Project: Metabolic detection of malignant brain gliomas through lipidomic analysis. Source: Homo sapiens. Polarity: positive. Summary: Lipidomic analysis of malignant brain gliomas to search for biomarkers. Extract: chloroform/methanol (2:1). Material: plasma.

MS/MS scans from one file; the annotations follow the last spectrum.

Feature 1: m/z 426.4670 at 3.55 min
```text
57.071: 15 = C4H9+
59.061: 10
62.061: 8 = C2H8NO+
71.086: 12 = C5H11+
85.102: 7 = C6H13+
88.113: 10 = C5H14N+
212.237: 13 = C14H30N+
230.248: 100 = C14H32NO+
231.251: 8
426.467: 96 = C28H60NO+ precursor
```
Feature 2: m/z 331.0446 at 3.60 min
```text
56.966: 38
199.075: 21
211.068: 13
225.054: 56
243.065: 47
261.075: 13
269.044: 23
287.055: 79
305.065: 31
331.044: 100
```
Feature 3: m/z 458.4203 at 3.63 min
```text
57.071: 12 = C4H9+
71.086: 15 = C5H11+
81.070: 9 = C6H9+
88.113: 40 = C5H14N+
95.086: 8 = C7H11+
98.097: 30 = C6H12N+
156.138: 29 = C9H18NO+
174.149: 76 = C9H20NO2+
325.309: 27 = C21H41O2+
458.420: 100 = C27H56NO4+ precursor
```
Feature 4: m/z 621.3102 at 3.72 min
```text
57.071: 30 = C4H9+
147.117: 16 = C11H15+
223.052: 100
271.205: 22 = C19H27O+
279.114: 35
335.177: 18
453.122: 27 = C21H27O7P2+
509.184: 54 = C25H35O7P2+
565.247: 36 = C29H43O7P2+
621.309: 70 = C33H51O7P2+ precursor
```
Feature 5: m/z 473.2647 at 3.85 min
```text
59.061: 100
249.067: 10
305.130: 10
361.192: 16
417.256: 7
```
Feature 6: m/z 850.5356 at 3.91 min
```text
86.097: 18 = C5H12N+
125.000: 8 = C2H6O4P+
184.073: 100
850.535: 15 = C50H77NO8P+ precursor
```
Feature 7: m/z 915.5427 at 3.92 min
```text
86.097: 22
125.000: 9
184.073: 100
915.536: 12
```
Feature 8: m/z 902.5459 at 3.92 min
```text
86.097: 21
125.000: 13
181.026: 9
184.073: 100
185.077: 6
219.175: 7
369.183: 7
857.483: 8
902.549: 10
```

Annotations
1 (426.4670): Ion formula C28H60NO+; adduct and structure open. Confidence 0.94.
2 (331.0446): Unassigned.
3 (458.4203): Ion formula C27H56NO4+; adduct and structure open. Class: Fatty Acyls. Confidence 0.97.
Chance of each structure for C27H55NO4 [M+H]+: 0.12 CCCCCCCCCCCCCCCCCC(=O)OC(C)CN(CC(C)O)CC(C)O (in silico); 0.88 something else
4 (621.3102): Ion formula C33H51O7P2+; adduct and structure open. Class: Benzene and substituted derivatives. Confidence 0.98.
5 (473.2647): Unknown.
6 (850.5356): PC 42:12, C50H76NO8P, [M+H]+; phosphatidylcholine by its class-specific fragments. Sum composition; the individual chains are not resolved.
7 (915.5427): Unknown.
8 (902.5459): Not annotated.
